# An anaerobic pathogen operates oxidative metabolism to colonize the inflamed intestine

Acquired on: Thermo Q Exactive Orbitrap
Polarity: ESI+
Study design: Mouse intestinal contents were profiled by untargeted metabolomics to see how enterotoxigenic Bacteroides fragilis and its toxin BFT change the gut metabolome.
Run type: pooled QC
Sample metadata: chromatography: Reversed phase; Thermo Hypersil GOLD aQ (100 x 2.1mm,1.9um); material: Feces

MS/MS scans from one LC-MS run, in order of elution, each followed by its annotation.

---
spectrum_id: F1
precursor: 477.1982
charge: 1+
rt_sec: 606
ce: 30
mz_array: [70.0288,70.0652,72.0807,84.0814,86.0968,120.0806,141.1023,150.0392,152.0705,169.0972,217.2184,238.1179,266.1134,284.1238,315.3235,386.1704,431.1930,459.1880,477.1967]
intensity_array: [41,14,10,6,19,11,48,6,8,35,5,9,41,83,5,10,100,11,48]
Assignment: Likely formula C22H28N4O8 ([M+H]+, ion C22H29N4O8+).
Annotated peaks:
- 477.1967 = C22H29N4O8+ precursor
- 459.1880 = C22H27N4O7+ loss of H2O
- 431.1930 = C21H27N4O6+ loss of CH2O2
- 386.1704 = C20H24N3O5+ loss of C2H5NO3
- 284.1238 = C12H18N3O5+
- 266.1134 = C12H16N3O4+
- 238.1179 = C11H16N3O3+
- 169.0972 = C8H13N2O2+
- 152.0705 = C8H10NO2+
- 150.0392 = C4H8NO5+
- 141.1023 = C7H13N2O+
- 120.0806 = C8H10N+
- 86.0968 = C5H12N+
- 84.0814 = C5H10N+
- 72.0807 = C4H10N+
- 70.0652 = C4H8N+
- 70.0288 = C3H4NO+

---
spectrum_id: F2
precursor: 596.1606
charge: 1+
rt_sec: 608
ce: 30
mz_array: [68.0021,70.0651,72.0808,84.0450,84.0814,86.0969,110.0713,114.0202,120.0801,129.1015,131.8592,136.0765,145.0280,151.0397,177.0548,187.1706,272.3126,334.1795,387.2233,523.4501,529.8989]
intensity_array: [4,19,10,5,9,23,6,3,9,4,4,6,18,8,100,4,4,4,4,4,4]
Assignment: Composition C26H30NO15+; not identified further.
Annotated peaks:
- 177.0548 = C10H9O3+
- 151.0397 = C8H7O3+
- 145.0280 = C9H5O2+

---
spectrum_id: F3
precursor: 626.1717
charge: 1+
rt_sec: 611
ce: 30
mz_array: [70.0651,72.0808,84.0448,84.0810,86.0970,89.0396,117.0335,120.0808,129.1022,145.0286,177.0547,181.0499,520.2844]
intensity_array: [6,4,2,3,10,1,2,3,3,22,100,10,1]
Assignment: Composition C27H32NO16+; not identified further.
Annotated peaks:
- 181.0499 = C9H9O4+
- 177.0547 = C10H9O3+
- 145.0286 = C9H5O2+

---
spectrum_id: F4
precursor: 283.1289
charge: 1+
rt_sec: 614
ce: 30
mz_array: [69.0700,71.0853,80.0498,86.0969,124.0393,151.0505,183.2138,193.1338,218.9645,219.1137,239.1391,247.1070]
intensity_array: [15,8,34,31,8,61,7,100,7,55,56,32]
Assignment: Likely formula C13H18N2O5 ([M+H]+, ion C13H19N2O5+). Likely class: Carboxylic acids and derivatives.
Annotated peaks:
- 247.1070 = C13H15N2O3+ loss of 2 H2O
- 239.1391 = C12H19N2O3+ loss of CO2
- 219.1137 = C12H15N2O2+ loss of CH2O2 + H2O
- 193.1338 = C11H17N2O+ loss of C2H2O4
- 151.0505 = C7H7N2O2+
- 124.0393 = C6H6NO2+
- 86.0969 = C5H12N+
- 80.0498 = C5H6N+
- 71.0853 = C5H11+
- 69.0700 = C5H9+
Ranked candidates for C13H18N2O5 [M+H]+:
- CCC(C)C(NC(=O)Cn1cccc1C(=O)O)C(=O)O (in silico) 13%
- something else 87%

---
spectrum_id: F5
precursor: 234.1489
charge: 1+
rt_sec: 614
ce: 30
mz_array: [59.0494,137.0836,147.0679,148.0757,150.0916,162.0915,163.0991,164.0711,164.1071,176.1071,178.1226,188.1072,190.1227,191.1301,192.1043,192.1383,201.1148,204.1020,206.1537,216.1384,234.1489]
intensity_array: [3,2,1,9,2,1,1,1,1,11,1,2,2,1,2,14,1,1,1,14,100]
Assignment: Composition C14H20NO2+; not identified further.
Annotated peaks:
- 234.1489 = C14H20NO2+ precursor
- 216.1384 = C14H18NO+ loss of H2O
- 206.1537 = C13H20NO+ loss of CO
- 204.1020 = C12H14NO2+ loss of C2H6
- 192.1383 = C12H18NO+ loss of C2H2O
- 190.1227 = C12H16NO+ loss of C2H4O
- 188.1072 = C12H14NO+ loss of C2H6O
- 178.1226 = C11H16NO+ loss of C3H4O
- 176.1071 = C11H14NO+ loss of C3H6O
- 164.1071 = C10H14NO+ loss of C4H6O
- 164.0711 = C9H10NO2+ loss of C5H10
- 162.0915 = C10H12NO+ loss of C4H8O
- 150.0916 = C9H12NO+ loss of C5H8O
- 148.0757 = C9H10NO+ loss of C5H10O
- 137.0836 = C8H11NO+•
- 59.0494 = C3H7O+

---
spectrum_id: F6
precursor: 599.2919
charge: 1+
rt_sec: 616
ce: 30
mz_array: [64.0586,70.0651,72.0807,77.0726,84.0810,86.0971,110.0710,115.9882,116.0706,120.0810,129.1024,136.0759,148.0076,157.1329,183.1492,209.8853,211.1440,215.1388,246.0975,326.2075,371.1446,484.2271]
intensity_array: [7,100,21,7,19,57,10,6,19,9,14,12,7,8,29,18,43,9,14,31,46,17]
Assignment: Likely formula C27H42N4O11 ([M+H]+, ion C27H43N4O11+).
Annotated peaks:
- 371.1446 = C16H23N2O8+
- 326.2075 = C16H28N3O4+
- 246.0975 = C10H16NO6+
- 215.1388 = C10H19N2O3+
- 211.1440 = C11H19N2O2+
- 183.1492 = C10H19N2O+
- 157.1329 = C8H17N2O+
- 136.0759 = C8H10NO+
- 129.1024 = C6H13N2O+
- 120.0810 = C8H10N+
- 116.0706 = C5H10NO2+
- 110.0710 = C5H8N3+
- 86.0971 = C5H12N+
- 84.0810 = C5H10N+
- 72.0807 = C4H10N+
- 70.0651 = C4H8N+

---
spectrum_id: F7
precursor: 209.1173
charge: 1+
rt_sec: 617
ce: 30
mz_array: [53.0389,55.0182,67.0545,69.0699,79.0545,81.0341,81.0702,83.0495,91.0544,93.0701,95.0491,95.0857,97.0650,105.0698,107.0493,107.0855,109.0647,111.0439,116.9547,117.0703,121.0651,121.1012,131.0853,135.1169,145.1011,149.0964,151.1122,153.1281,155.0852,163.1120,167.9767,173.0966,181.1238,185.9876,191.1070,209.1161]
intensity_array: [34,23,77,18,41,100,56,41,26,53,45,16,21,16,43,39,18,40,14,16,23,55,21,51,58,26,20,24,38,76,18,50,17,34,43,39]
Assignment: Composition C12H17O3+; not identified further.
Annotated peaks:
- 209.1161 = C12H17O3+ precursor
- 191.1070 = C12H15O2+ loss of H2O
- 173.0966 = C12H13O+ loss of 2 H2O
- 163.1120 = C11H15O+ loss of CH2O2
- 155.0852 = C12H11+ loss of 3 H2O
- 153.1281 = C10H17O+ loss of C2O2
- 151.1122 = C10H15O+ loss of C2H2O2
- 149.0964 = C10H13O+ loss of C2H4O2
- 145.1011 = C11H13+ loss of CH2O2 + H2O
- 135.1169 = C10H15+ loss of C2H2O3
- 131.0853 = C10H11+ loss of C2H6O3
- 121.1012 = C9H13+ loss of C3H4O3
- 121.0651 = C8H9O+ loss of C4H8O2
- 117.0703 = C9H9+ loss of C3H8O3
- 111.0439 = C6H7O2+ loss of C6H10O
- 109.0647 = C7H9O+
- 107.0855 = C8H11+
- 107.0493 = C7H7O+
- 105.0698 = C8H9+
- 97.0650 = C6H9O+
- 95.0857 = C7H11+
- 95.0491 = C6H7O+
- 93.0701 = C7H9+
- 91.0544 = C7H7+
- 83.0495 = C5H7O+
- 81.0702 = C6H9+
- 81.0341 = C5H5O+
- 79.0545 = C6H7+
- 69.0699 = C5H9+
- 67.0545 = C5H7+
- 55.0182 = C3H3O+
- 53.0389 = C4H5+

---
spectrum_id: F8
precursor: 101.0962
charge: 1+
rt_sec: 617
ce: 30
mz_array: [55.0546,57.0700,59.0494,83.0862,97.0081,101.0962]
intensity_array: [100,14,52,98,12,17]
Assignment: Composition C6H13O+; not identified further.
Annotated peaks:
- 101.0962 = C6H13O+ precursor
- 83.0862 = C6H11+ loss of H2O
- 59.0494 = C3H7O+ loss of C3H6
- 57.0700 = C4H9+ loss of C2H4O
- 55.0546 = C4H7+ loss of C2H6O

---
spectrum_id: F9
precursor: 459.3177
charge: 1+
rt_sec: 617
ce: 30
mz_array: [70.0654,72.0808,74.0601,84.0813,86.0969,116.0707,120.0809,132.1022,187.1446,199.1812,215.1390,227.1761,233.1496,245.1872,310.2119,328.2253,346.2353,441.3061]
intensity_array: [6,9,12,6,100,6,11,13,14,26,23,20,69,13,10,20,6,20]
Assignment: Likely formula C22H42N4O6 ([M+H]+, ion C22H43N4O6+). Likely class: Polypeptides.
Annotated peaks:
- 441.3061 = C22H41N4O5+ loss of H2O
- 310.2119 = C16H28N3O3+
- 233.1496 = C10H21N2O4+
- 227.1761 = C12H23N2O2+
- 215.1390 = C10H19N2O3+
- 199.1812 = C11H23N2O+
- 187.1446 = C9H19N2O2+
- 132.1022 = C6H14NO2+
- 120.0809 = C8H10N+
- 116.0707 = C5H10NO2+
- 86.0969 = C5H12N+
- 84.0813 = C5H10N+
- 74.0601 = C3H8NO+
- 72.0808 = C4H10N+
- 70.0654 = C4H8N+

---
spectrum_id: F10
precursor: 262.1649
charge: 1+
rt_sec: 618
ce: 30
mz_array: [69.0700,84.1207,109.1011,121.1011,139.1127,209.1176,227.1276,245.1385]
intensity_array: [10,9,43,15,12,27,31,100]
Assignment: Composition C12H24NO5+; not identified further.
Annotated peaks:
- 245.1385 = C12H21O5+ loss of NH3
- 227.1276 = C12H19O4+ loss of H2O + NH3
- 209.1176 = C12H17O3+ loss of 2 H2O + NH3
- 139.1127 = C9H15O+
- 121.1011 = C9H13+
- 109.1011 = C8H13+
- 69.0700 = C5H9+

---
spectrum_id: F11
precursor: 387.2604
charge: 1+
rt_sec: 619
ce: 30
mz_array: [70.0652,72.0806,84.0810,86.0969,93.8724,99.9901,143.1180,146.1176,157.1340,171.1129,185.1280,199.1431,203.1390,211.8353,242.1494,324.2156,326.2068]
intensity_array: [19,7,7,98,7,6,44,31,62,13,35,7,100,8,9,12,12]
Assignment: Likely formula C18H34N4O5 ([M+H]+, ion C18H35N4O5+). Likely class: Polypeptides.
Annotated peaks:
- 326.2068 = C16H28N3O4+ loss of C2H7NO
- 324.2156 = C16H28N4O3+•
- 242.1494 = C11H20N3O3+
- 203.1390 = C9H19N2O3+
- 185.1280 = C9H17N2O2+
- 171.1129 = C8H15N2O2+
- 157.1340 = C8H17N2O+
- 146.1176 = C7H16NO2+
- 143.1180 = C7H15N2O+
- 86.0969 = C5H12N+
- 84.0810 = C5H10N+
- 72.0806 = C4H10N+
- 70.0652 = C4H8N+

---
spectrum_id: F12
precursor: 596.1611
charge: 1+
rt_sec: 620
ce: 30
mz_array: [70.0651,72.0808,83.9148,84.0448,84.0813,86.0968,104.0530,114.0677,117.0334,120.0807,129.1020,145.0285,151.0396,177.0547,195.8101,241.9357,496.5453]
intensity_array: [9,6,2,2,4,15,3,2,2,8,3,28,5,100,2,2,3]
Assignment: Composition C26H30NO15+; not identified further.
Annotated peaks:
- 177.0547 = C10H9O3+
- 151.0396 = C8H7O3+
- 145.0285 = C9H5O2+

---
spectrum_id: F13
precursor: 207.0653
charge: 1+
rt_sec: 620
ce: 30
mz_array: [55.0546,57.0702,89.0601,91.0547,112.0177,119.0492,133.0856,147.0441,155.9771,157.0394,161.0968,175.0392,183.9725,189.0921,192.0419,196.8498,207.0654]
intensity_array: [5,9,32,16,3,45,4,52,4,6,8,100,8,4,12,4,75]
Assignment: Composition C11H11O4+; not identified further. Likely class: Cinnamic acids and derivatives.
Annotated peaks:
- 207.0654 = C11H11O4+ precursor
- 192.0419 = C10H8O4+•
- 175.0392 = C10H7O3+ loss of CH4O
- 147.0441 = C9H7O2+ loss of C2H4O2
- 119.0492 = C8H7O+ loss of C3H4O3
- 91.0547 = C7H7+
- 55.0546 = C4H7+

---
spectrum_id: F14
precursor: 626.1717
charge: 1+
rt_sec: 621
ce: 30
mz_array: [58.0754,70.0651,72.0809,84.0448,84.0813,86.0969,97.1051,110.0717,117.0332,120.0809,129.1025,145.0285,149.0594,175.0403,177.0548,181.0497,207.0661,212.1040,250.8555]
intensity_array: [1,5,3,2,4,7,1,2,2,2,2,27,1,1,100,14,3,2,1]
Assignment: Composition C27H32NO16+; not identified further.
Annotated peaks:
- 181.0497 = C9H9O4+
- 177.0548 = C10H9O3+
- 145.0285 = C9H5O2+

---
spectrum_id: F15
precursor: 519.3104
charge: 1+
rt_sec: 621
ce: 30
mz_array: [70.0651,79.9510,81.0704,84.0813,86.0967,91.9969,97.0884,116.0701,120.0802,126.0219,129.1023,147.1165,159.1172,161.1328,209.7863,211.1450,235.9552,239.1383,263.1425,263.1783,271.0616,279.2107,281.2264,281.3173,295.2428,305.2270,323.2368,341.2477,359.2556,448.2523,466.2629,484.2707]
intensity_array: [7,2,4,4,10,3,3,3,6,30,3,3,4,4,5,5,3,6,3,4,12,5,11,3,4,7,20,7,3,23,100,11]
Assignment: Likely formula C25H43NO7S ([M+NH4]+, ion C25H47N2O7S+). Likely class: Steroids and steroid derivatives.
Annotated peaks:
- 466.2629 = C25H40NO5S+ loss of 2 H2O + NH3
- 448.2523 = C25H38NO4S+ loss of H9NO3
- 341.2477 = C23H33O2+
- 295.2428 = C22H31+
- 281.2264 = C21H29+
- 239.1383 = C12H19N2O3+
- 211.1450 = C11H19N2O2+
- 161.1328 = C12H17+
- 159.1172 = C12H15+
- 126.0219 = C2H8NO3S+
- 120.0802 = C8H10N+
- 86.0967 = C5H12N+
- 70.0651 = C4H8N+
Ranked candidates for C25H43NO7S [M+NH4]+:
- CC(CC(=O)NCCS(=O)(=O)O)C1CCC2C3C(O)C(O)C4CC(O)CCC4(C)C3CCC12C (in silico) 15%
- CC(CC(=O)NCCS(=O)(=O)O)C1CCC2C3C(O)CC4CC(O)CCC4(C)C3CC(O)C12C 5%
- something else 80%

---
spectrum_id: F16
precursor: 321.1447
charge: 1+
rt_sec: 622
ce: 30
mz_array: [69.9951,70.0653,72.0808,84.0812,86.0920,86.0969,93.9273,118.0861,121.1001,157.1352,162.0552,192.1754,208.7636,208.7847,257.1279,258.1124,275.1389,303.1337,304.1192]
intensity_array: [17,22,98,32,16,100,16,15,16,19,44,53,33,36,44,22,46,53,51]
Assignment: Likely formula C16H20N2O5 ([M+H]+, ion C16H21N2O5+).
Annotated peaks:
- 304.1192 = C16H18NO5+ loss of NH3
- 303.1337 = C16H19N2O4+ loss of H2O
- 275.1389 = C15H19N2O3+ loss of CH2O2
- 258.1124 = C15H16NO3+ loss of CH5NO2
- 257.1279 = C15H17N2O2+ loss of CH2O2 + H2O
- 162.0552 = C9H8NO2+
- 118.0861 = C5H12NO2+
- 86.0969 = C5H12N+
- 84.0812 = C5H10N+
- 72.0808 = C4H10N+
- 70.0653 = C4H8N+

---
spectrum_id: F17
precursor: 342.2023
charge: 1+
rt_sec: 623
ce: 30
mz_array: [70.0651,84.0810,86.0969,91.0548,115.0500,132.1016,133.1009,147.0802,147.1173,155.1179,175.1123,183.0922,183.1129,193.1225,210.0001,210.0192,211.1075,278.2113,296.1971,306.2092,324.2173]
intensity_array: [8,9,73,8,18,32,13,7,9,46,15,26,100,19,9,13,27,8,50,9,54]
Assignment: Composition C16H28N3O5+; not identified further.
Annotated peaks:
- 296.1971 = C15H26N3O3+ loss of CH2O2
- 211.1075 = C10H15N2O3+
- 193.1225 = C12H17O2+
- 183.1129 = C9H15N2O2+
- 183.0922 = C12H11N2+
- 175.1123 = C12H15O+
- 155.1179 = C8H15N2O+
- 147.1173 = C11H15+
- 147.0802 = C10H11O+
- 133.1009 = C10H13+
- 132.1016 = C6H14NO2+
- 115.0500 = C4H7N2O2+
- 91.0548 = C7H7+
- 86.0969 = C5H12N+
- 84.0810 = C5H10N+
- 70.0651 = C4H8N+

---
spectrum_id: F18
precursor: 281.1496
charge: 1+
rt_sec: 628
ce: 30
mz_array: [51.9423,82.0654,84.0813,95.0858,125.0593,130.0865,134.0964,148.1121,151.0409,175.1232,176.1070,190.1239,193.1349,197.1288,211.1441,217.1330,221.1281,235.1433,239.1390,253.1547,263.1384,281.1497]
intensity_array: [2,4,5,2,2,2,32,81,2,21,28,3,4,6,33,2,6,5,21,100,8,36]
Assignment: Likely formula C14H20N2O4 ([M+H]+, ion C14H21N2O4+).
Annotated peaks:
- 281.1497 = C14H21N2O4+ precursor
- 263.1384 = C14H19N2O3+ loss of H2O
- 253.1547 = C13H21N2O3+ loss of CO
- 239.1390 = C12H19N2O3+ loss of C2H2O
- 235.1433 = C13H19N2O2+ loss of CH2O2
- 221.1281 = C12H17N2O2+ loss of C2H4O2
- 211.1441 = C11H19N2O2+ loss of C3H2O2
- 197.1288 = C10H17N2O2+ loss of C4H4O2
- 176.1070 = C11H14NO+
- 175.1232 = C11H15N2+
- 148.1121 = C10H14N+
- 134.0964 = C9H12N+
- 84.0813 = C5H10N+
Ranked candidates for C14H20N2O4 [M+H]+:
- CC(=O)NC(CCCCn1c(C)ccc1C=O)C(=O)O (in silico) 17%
- something else 83%
